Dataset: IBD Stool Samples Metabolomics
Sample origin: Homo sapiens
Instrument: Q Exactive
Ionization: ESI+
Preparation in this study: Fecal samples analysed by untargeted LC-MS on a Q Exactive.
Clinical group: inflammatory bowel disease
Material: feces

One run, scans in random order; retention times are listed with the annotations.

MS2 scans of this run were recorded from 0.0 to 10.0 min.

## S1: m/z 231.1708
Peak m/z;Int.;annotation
231.171;4;precursor
171.149;3;
148.061;4;
144.081;2;
133.105;2;
132.102;44;C6H14NO2+ (loss of C5H9NO)
130.050;5;C5H8NO3+
125.024;2;
102.055;2;
86.097;10;C5H12N+
84.045;2;
73.084;4;
72.081;100;C4H10N+
55.055;4;
Interpretation: Likely formula C11H22N2O3 ([M+H]+, ion C11H23N2O3+). (p = 0.97). Retention time: 2.0 min.
Possible structures for C11H22N2O3 [M+H]+ (probability): Valylleucine, CC(C)CC(NC(=O)C(N)C(C)C)C(=O)O, p=0.08; ValylIsoleucine, CCC(C)C(NC(=O)C(N)C(C)C)C(=O)O, p=0.05; other, p=0.87

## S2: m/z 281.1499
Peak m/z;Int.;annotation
281.149;100;precursor
147.092;8;C9H11N2+
134.097;6;C9H12N+
130.087;6;C6H12NO2+
120.081;6;C8H10N+
116.071;5;C5H10NO2+
96.044;38;C5H6NO+
90.055;10;C3H8NO2+
88.039;7;C3H6NO2+
86.097;11;C5H12N+
84.081;11;C5H10N+
72.081;22;C4H10N+
70.066;8;C4H8N+
69.070;9;C5H9+
Interpretation: Composition C14H21N2O4+; not identified further. Likely class: Carboxylic acids and derivatives. (p = 0.99). Retention time: 1.4 min.

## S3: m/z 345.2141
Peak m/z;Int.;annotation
228.135;11;C10H18N3O3+
214.119;24;C9H16N3O3+
201.124;12;C9H17N2O3+
200.140;59;C9H18N3O2+
186.124;100;C8H16N3O2+
183.113;15;C9H15N2O2+
169.098;19;C8H13N2O2+
155.118;15;C8H15N2O+
141.103;25;C7H13N2O+
127.087;15;C6H11N2O+
116.071;10;C5H10NO2+
86.097;62;C5H12N+
84.081;11;C5H10N+
72.081;61;C4H10N+
Interpretation: Likely formula C15H28N4O5 ([M+H]+, ion C15H29N4O5+). (p = 1.00). Retention time: 2.1 min.

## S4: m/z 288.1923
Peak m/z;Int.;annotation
261.160;2;
171.113;21;C8H15N2O2+
157.097;3;
144.122;8;
143.118;100;C7H15N2O+
132.102;2;
129.103;14;C6H13N2O+
120.081;2;
118.087;14;C5H12NO2+
87.100;4;
86.097;65;C5H12N+
84.081;6;C5H10N+
72.081;19;C4H10N+
70.065;4;
Interpretation: Likely formula C13H25N3O4 ([M+H]+, ion C13H26N3O4+). (p = 0.99). Retention time: 2.1 min.
Possible structures for C13H25N3O4 [M+H]+ (probability): Gly-Ile-Val, CCC(C)C(NC(=O)CN)C(=O)NC(C(=O)O)C(C)C, p=0.23; Gly-Leu-Val, CC(C)CC(NC(=O)CN)C(=O)NC(C(=O)O)C(C)C, p=0.07; other, p=0.70

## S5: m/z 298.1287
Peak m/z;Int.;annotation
298.129;14;precursor
252.123;6;C13H18NO4+ (loss of CH2O2)
157.134;10;
156.139;4;
136.076;4;C8H10NO+
130.087;3;
129.103;3;
120.081;4;
116.071;69;C5H10NO2+
110.072;4;
86.097;17;C5H12N+
84.081;17;C5H10N+
72.081;10;C4H10N+
70.066;100;C4H8N+
Interpretation: Likely formula C14H19NO6 ([M+H]+, ion C14H20NO6+). Likely class: Carboxylic acids and derivatives. (p = 0.90). Retention time: 2.0 min.

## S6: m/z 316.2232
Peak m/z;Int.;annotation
227.176;13;C12H23N2O2+ (loss of C3H7NO2)
203.140;8;C9H19N2O3+
201.124;7;C9H17N2O3+
200.185;5;
199.181;29;C11H23N2O+
173.129;29;C8H17N2O2+
117.074;4;
116.071;52;C5H10NO2+
87.100;6;
86.097;100;C5H12N+
84.081;11;C5H10N+
81.034;3;
72.081;5;C4H10N+
70.065;12;C4H8N+
Interpretation: Likely formula C15H29N3O4 ([M+H]+, ion C15H30N3O4+). (p = 0.98). Retention time: 1.6 min.

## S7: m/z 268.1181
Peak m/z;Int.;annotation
268.119;15;precursor
250.107;9;C13H16NO4+ (loss of H2O)
223.108;5;
165.055;32;C9H9O3+
160.076;6;C10H10NO+
123.044;39;C7H7O2+
120.081;20;C8H10N+
120.066;8;C4H10NO3+
104.071;26;C4H10NO2+
96.045;22;C5H6NO+
87.044;8;C4H7O2+
86.060;100;C4H8NO+
84.081;9;C5H10N+
70.065;9;C4H8N+
Interpretation: Likely formula C13H17NO5 ([M+H]+, ion C13H18NO5+). Likely class: Carboxylic acids and derivatives. (p = 0.95). Retention time: 1.5 min.
Possible structures for C13H17NO5 [M+H]+ (probability): O=C(O)CCCNC(=O)CCc1ccc(O)c(O)c1 (in silico), p=0.22; other, p=0.78

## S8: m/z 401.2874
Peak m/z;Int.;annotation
401.287;100;precursor
288.203;29;C12H26N5O3+
229.155;19;C11H21N2O3+
225.171;25;C11H21N4O+
193.098;37;C10H13N2O2+
136.076;59;C8H10NO+
129.103;26;C6H13N2O+
127.087;23;C6H11N2O+
116.071;24;C5H10NO2+
110.072;22;C5H8N3+
86.097;79;C5H12N+
84.081;48;C5H10N+
72.081;48;C4H10N+
70.066;99;C4H8N+
Interpretation: Likely formula C18H36N6O4 ([M+H]+, ion C18H37N6O4+). Likely class: Polypeptides. (p = 0.95). Retention time: 2.0 min.

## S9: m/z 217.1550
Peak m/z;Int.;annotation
217.155;7;precursor
200.129;7;C10H18NO3+ (loss of NH3)
190.090;5;
182.118;6;C10H16NO2+ (loss of H2O + NH3)
160.076;62;
157.134;13;C8H17N2O+ (loss of C2H4O2)
147.121;9;
146.118;100;C7H16NO2+ (loss of C3H5NO)
144.081;35;
135.081;4;
86.097;67;C5H12N+
73.084;4;
72.081;78;C4H10N+
55.055;4;
Interpretation: Likely formula C10H20N2O3 ([M+H]+, ion C10H21N2O3+). Likely class: Carboxylic acids and derivatives. (p = 0.98). Retention time: 2.0 min.
Possible structures for C10H20N2O3 [M+H]+ (probability): Valylvaline, CC(C)C(N)C(=O)NC(C(=O)O)C(C)C, p=0.17; other, p=0.83

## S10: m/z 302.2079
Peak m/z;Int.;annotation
285.124;13;
185.129;9;C9H17N2O2+
171.113;32;C8H15N2O2+
157.134;25;C8H17N2O+
144.122;7;
144.102;6;C7H14NO2+
143.118;100;C7H15N2O+
132.102;7;C6H14NO2+
130.087;7;C6H12NO2+
120.081;8;C8H10N+
86.097;45;C5H12N+
84.081;23;C5H10N+
72.081;59;C4H10N+
70.066;7;C4H8N+
Interpretation: Likely formula C14H27N3O4 ([M+H]+, ion C14H28N3O4+). (p = 0.98). Retention time: 2.1 min.
Possible structures for C14H27N3O4 [M+H]+ (probability): Ala-Val-Ile, CCC(C)C(NC(=O)C(NC(=O)C(C)N)C(C)C)C(=O)O, p=0.17; Ala-Val-Leu, CC(C)CC(NC(=O)C(NC(=O)C(C)N)C(C)C)C(=O)O, p=0.12; other, p=0.71

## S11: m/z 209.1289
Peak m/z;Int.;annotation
209.129;100;precursor
192.102;2;C11H14NO2+ (loss of NH3)
192.066;2;
165.102;2;C9H13N2O+ (loss of C2H4O)
164.107;2;C10H14NO+ (loss of CH3NO)
164.071;4;C9H10NO2+ (loss of C2H7N)
163.123;9;C10H15N2+ (loss of CH2O2)
151.076;2;C9H11O2+ (loss of C2H6N2)
149.060;3;C9H9O2+ (loss of C2H8N2)
122.060;4;C7H8NO+ (loss of C4H9NO)
109.076;4;C6H9N2+
96.044;16;C5H6NO+
86.097;2;C5H12N+
69.070;2;C5H9+
Interpretation: Composition C11H17N2O2+; not identified further. (p = 0.96). Retention time: 1.7 min.

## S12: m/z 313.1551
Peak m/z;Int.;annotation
313.155;100;precursor
267.149;11;C17H19N2O+ (loss of CH2O2)
167.090;3;
166.087;31;C9H12NO2+
156.102;4;C8H14NO2+
148.076;4;C9H10NO+
136.076;3;C8H10NO+
121.089;10;C8H11N+•
120.081;7;C8H10N+
116.071;4;C5H10NO2+
86.097;6;C5H12N+
84.081;5;C5H10N+
72.081;5;C4H10N+
70.065;9;C4H8N+
Interpretation: Likely formula C18H20N2O3 ([M+H]+, ion C18H21N2O3+). Likely class: Carboxylic acids and derivatives. (p = 0.94). Retention time: 1.8 min.
Possible structures for C18H20N2O3 [M+H]+ (probability): Phe-Phe, NC(Cc1ccccc1)C(=O)NC(Cc1ccccc1)C(=O)O, p=0.14; other, p=0.86

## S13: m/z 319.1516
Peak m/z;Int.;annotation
319.152;87;precursor
303.129;9;
302.125;52;C14H16N5O3+ (loss of NH3)
278.133;16;
277.130;100;C13H17N4O3+ (loss of CH2N2)
259.119;20;C13H15N4O2+ (loss of CH4N2O)
233.140;7;C12H17N4O+ (loss of C2H2N2O2)
231.077;10;C12H11N2O3+ (loss of C2H8N4)
187.108;6;C8H15N2O3+
159.113;25;C7H15N2O2+
86.097;8;C5H12N+
84.081;6;C5H10N+
72.081;8;C4H10N+
70.065;6;C4H8N+
Interpretation: Best ion formula, uncertain: C14H19N6O3+. (p = 0.77). Retention time: 2.0 min.

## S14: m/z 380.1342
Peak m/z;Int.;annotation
234.124;8;
182.053;10;
181.050;100;C9H9O4+
173.129;8;
165.055;7;C9H9O3+
163.039;8;C9H7O3+
140.119;30;
140.043;5;
139.039;85;C7H7O3+
110.072;6;
86.097;11;
84.081;11;
72.081;7;
70.065;30;
Interpretation: Composition C18H22NO8+; not identified further. (p = 1.00). Retention time: 2.1 min.

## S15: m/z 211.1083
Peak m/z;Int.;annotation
211.108;75;precursor
194.101;13;
194.082;17;C10H12NO3+ (loss of NH3)
193.098;100;C10H13N2O2+ (loss of H2O)
175.087;38;C10H11N2O+ (loss of 2 H2O)
167.071;13;C9H11O3+ (loss of CH4N2)
166.087;22;C9H12NO2+ (loss of CH3NO)
165.103;92;C9H13N2O+ (loss of CH2O2)
165.055;21;C9H9O3+ (loss of CH6N2)
149.060;14;C9H9O2+ (loss of CH6N2O)
147.092;48;C9H11N2+ (loss of CH2O2 + H2O)
121.065;13;C8H9O+ (loss of C2H6N2O2)
105.070;13;C8H9+
96.044;32;C5H6NO+
Interpretation: Composition C10H15N2O3+; not identified further. (p = 0.99). Retention time: 1.5 min.

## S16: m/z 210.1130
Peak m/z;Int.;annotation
210.113;100;precursor
193.087;4;C11H13O3+ (loss of NH3)
164.071;4;C9H10NO2+ (loss of C2H6O)
154.061;8;
133.065;13;C9H9O+ (loss of C2H7NO2)
123.081;5;C8H11O+ (loss of C3H5NO2)
122.097;4;C8H12N+ (loss of C3H4O3)
107.049;9;C7H7O+
105.070;8;C8H9+
97.048;5;
96.044;75;C5H6NO+
87.044;5;C4H7O2+
69.070;8;C5H9+
62.061;9;C2H8NO+
Interpretation: Composition C11H16NO3+; not identified further. (p = 0.98). Retention time: 1.4 min.

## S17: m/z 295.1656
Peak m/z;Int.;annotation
295.165;13;precursor
254.150;9;
251.103;6;
191.118;25;
166.087;26;C9H12NO2+
152.107;7;
137.079;8;
136.076;100;C8H10NO+
120.081;47;C8H10N+
86.097;13;C5H12N+
84.081;10;C5H10N+
84.045;9;C4H6NO+
81.034;26;
70.065;5;C4H8N+
Interpretation: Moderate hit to H-Tyr-Leu-OH, CC(C)CC(NC(=O)C(N)Cc1ccc(O)cc1)C(=O)O; C15H22N2O4 as [M+H]+. The formula is firmer than the structure. Belongs to Carboxylic acids and derivatives. Retention time: 1.6 min.

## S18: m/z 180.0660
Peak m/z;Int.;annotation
180.066;16;precursor
152.071;54;C8H10NO2+ (loss of CO)
136.076;5;C8H10NO+ (loss of CO2)
135.081;8;
134.060;44;C8H8NO+ (loss of CH2O2)
129.979;7;
121.065;6;C8H9O+ (loss of CHNO2)
120.081;40;
111.969;22;
109.048;7;
108.045;100;C6H6NO+ (loss of C3H4O2)
106.065;18;C7H8N+ (loss of C2H2O3)
80.050;5;C5H6N+
79.054;8;C6H7+
Interpretation: Composition C9H10NO3+; not identified further. (p = 0.99). Retention time: 1.5 min.

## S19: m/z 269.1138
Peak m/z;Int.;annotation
269.114;22;precursor
223.107;19;C11H15N2O3+ (loss of CH2O2)
206.101;11;
205.098;100;C11H13N2O2+ (loss of CH2O2 + H2O)
197.129;13;C10H17N2O2+ (loss of C2O3)
178.087;79;C10H12NO2+ (loss of C2H5NO3)
161.107;39;C10H13N2+
134.097;68;C9H12N+
130.087;10;C6H12NO2+
129.103;12;C6H13N2O+
86.097;22;C5H12N+
84.081;27;C5H10N+
72.081;12;C4H10N+
70.066;16;C4H8N+
Interpretation: Likely formula C12H16N2O5 ([M+H]+, ion C12H17N2O5+). Likely class: Carboxylic acids and derivatives. (p = 0.95). Retention time: 2.1 min.
Possible structures for C12H16N2O5 [M+H]+ (probability): NC(CCCCn1c(C=O)ccc1C(=O)O)C(=O)O (in silico), p=0.18; other, p=0.82

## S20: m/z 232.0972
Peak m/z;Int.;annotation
232.097;100;precursor
199.110;2;
189.074;2;
188.071;24;C11H10NO2+ (loss of C2H4O)
186.092;1;C12H12NO+ (loss of CH2O2)
155.071;1;
146.060;8;C9H8NO+ (loss of C4H6O2)
144.081;1;
132.102;1;
102.055;31;C4H8NO2+
86.097;4;
84.081;1;C5H10N+
74.060;2;C3H8NO+
72.081;4;
Interpretation: Composition C13H14NO3+; not identified further. (p = 0.93). Retention time: 1.5 min.

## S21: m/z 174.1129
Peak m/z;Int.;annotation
174.113;6;precursor
157.142;12;
156.139;63;
156.102;32;C8H14NO2+ (loss of H2O)
146.060;13;
128.071;5;C6H10NO2+ (loss of C2H6O)
125.003;7;
114.092;11;C6H12NO+ (loss of C2H4O2)
106.992;5;
90.055;100;C3H8NO2+ (loss of C5H8O)
85.065;37;C5H9O+ (loss of C3H7NO2)
81.070;7;C6H9+ (loss of C2H7NO3)
72.045;11;C3H6NO+
57.070;31;C4H9+
Interpretation: Likely formula C8H15NO3 ([M+H]+, ion C8H16NO3+). Likely class: Carboxylic acids and derivatives. (p = 0.94). Retention time: 1.4 min.
Possible structures for C8H15NO3 [M+H]+ (probability): isovalerylalanine, CC(C)CC(=O)NC(C)C(=O)O, p=0.12; 2-(pentanoylamino)propanoic acid, CCCCC(=O)NC(C)C(=O)O (in silico), p=0.03; other, p=0.85

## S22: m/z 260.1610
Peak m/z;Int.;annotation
243.134;47;C11H19N2O4+ (loss of NH3)
226.107;67;
225.076;32;
201.124;51;C9H17N2O3+ (loss of C2H5NO)
200.140;40;C9H18N3O2+ (loss of C2H4O2)
166.086;100;C9H12NO2+ (loss of C2H10N2O2)
158.081;46;C7H12NO3+
146.118;42;C7H16NO2+
141.103;60;C7H13N2O+
87.055;30;C3H7N2O+
86.097;99;C5H12N+
84.081;42;C5H10N+
72.081;45;C4H10N+
70.066;37;C4H8N+
Interpretation: Likely formula C11H21N3O4 ([M+H]+, ion C11H22N3O4+). Likely class: Carboxylic acids and derivatives. (p = 0.93). Retention time: 1.7 min.
Possible structures for C11H21N3O4 [M+H]+ (probability): CCC(C)C(NC(=O)C(N)CC(N)=O)C(=O)OC (in silico), p=0.10; other, p=0.90

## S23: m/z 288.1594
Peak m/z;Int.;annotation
288.160;100;precursor
273.100;5;
227.107;3;C15H15O2+ (loss of C2H7NO)
201.091;4;C13H13O2+ (loss of C4H9NO)
157.134;3;
142.160;11;
130.087;26;C6H12NO2+
128.107;9;C7H14NO+
116.071;5;C5H10NO2+
86.097;12;C5H12N+
84.081;11;C5H10N+
81.034;3;C5H5O+
72.081;4;C4H10N+
70.065;4;C4H8N+
Interpretation: Likely formula C17H21NO3 ([M+H]+, ion C17H22NO3+). (p = 0.84). Retention time: 1.7 min.
Possible structures for C17H21NO3 [M+H]+ (probability): Nordihydrocodeine, COc1ccc2c3c1OC1C(O)CCC4C(C2)NCCC341, p=0.23; galanthamine, COc1ccc2c3c1OC1CC(O)C=CC31CCN(C)C2, p=0.16; other, p=0.61

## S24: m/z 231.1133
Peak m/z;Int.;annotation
231.113;19;precursor
215.090;5;
214.087;29;C13H12NO2+ (loss of NH3)
189.074;4;
188.071;30;C11H10NO2+ (loss of C2H5N)
168.081;17;C12H10N+ (loss of CH5NO2)
159.100;11;
158.097;100;C11H12N+ (loss of C2H3NO2)
154.065;6;C11H8N+ (loss of C2H7NO2)
146.060;11;C9H8NO+ (loss of C4H7NO)
144.081;8;C10H10N+ (loss of C3H5NO2)
130.066;17;C9H8N+ indolylmethyl (quinolinium)
74.024;6;C2H4NO2+
72.081;6;
Interpretation: Level 2: Tetrahydroharman-3-carboxylic acid | C13H14N2O2 | [M+H]+ | c12ccccc1[nH]c1c2CC(C(=O)O)NC1C. (Harmala alkaloids). Retention time: 2.1 min.

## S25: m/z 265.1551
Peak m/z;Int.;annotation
265.155;9;precursor
177.055;3;
166.087;17;C9H12NO2+ (piece *NC(Cc1ccccc1)C(=O)O)
123.044;5;
121.084;3;
120.081;13;C8H10N+ phenylalanine immonium
116.071;4;C5H10NO2+
86.097;4;C5H12N+
86.060;3;
84.081;2;C5H10N+
73.084;4;
72.081;100;C4H10N+ valine immonium
70.066;2;C4H8N+
55.055;6;C4H7+
Interpretation: [M+H]+, C14H20N2O3, CC(C)C(N)C(=O)NC(Cc1ccccc1)C(=O)O, Valylphenylalanine [level 2] No standard was run, so an isomer is possible. Retention time: 2.0 min.

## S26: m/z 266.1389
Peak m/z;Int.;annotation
266.139;100;precursor
222.113;2;
221.128;4;
181.106;7;
180.102;62;C10H14NO2+ (loss of C4H6O2)
165.055;1;
148.076;7;C9H10NO+
136.113;1;
123.044;4;C7H7O2+
120.081;3;C8H10N+
96.044;1;
87.044;32;C4H7O2+
86.097;3;C5H12N+
84.081;3;C5H10N+
Interpretation: Composition C14H20NO4+; not identified further. (p = 0.99). Retention time: 1.8 min.

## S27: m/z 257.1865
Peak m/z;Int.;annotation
257.186;43;precursor
189.124;4;C8H17N2O3+ (loss of C5H8)
166.086;5;
165.055;13;
140.144;9;C9H18N+
137.024;6;C7H5O3+
129.102;6;C6H13N2O+
126.092;20;C7H12NO+
99.100;8;
98.097;100;C6H12N+
87.044;10;C4H7O2+
86.097;12;C5H12N+
84.081;13;C5H10N+
72.081;5;C4H10N+
Interpretation: Likely formula C13H24N2O3 ([M+H]+, ion C13H25N2O3+). Likely class: Carboxylic acids and derivatives. (p = 0.92). Retention time: 1.9 min.
Possible structures for C13H24N2O3 [M+H]+ (probability): CCC(C)C(NC(=O)C1(N)CCCCC1)C(=O)O, p=0.07; CCC(C)C(NC(=O)C1CC(C)CCN1)C(=O)O, p=0.04; other, p=0.89

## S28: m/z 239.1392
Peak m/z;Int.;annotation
239.139;24;precursor
222.132;15;
221.129;100;C12H17N2O2+ (loss of H2O)
193.097;1;
177.066;2;
176.127;4;
175.123;38;C11H15N2+ (loss of CH2O2 + H2O)
136.076;1;
124.076;1;
121.065;1;
120.081;1;
107.061;9;C6H7N2+
84.081;2;
69.070;2;
Interpretation: Likely formula C12H18N2O3 ([M+H]+, ion C12H19N2O3+). Likely class: Carboxylic acids and derivatives. (p = 0.94). Retention time: 2.1 min.

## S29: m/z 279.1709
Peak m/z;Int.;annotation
279.171;100;precursor
262.107;7;
233.165;14;C14H21N2O+ (loss of CH2O2)
166.087;25;C9H12NO2+
149.024;4;C8H5O3+
121.089;6;C8H11N+•
120.081;6;C8H10N+
98.071;6;
97.064;9;
96.044;10;C5H6NO+
86.097;10;C5H12N+
84.081;9;C5H10N+
72.081;5;C4H10N+
70.066;5;C4H8N+
Interpretation: Composition C15H23N2O3+; not identified further. Likely class: Carboxylic acids and derivatives. (p = 0.99). Retention time: 1.5 min.

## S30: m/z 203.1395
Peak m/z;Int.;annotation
188.071;5;
169.086;4;
147.121;5;
146.118;62;C7H16NO2+ (loss of C2H3NO)
146.060;4;
144.139;9;
144.121;5;
143.118;61;C7H15N2O+ (loss of C2H4O2)
138.056;5;
126.055;6;C6H8NO2+ (loss of C3H11NO)
87.100;5;
86.097;100;C5H12N+
84.045;5;C4H6NO+
60.045;5;C2H6NO+
Interpretation: Level 3: related to the [M+H]+ ion of Gly-Ile, CCC(C)C(NC(=O)CN)C(=O)O, with +CH2 (+14.0157 Da). (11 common, 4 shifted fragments) Formula C9H18N2O3, [M+H]+. Treat the relationship as a lead only. Retention time: 1.9 min.
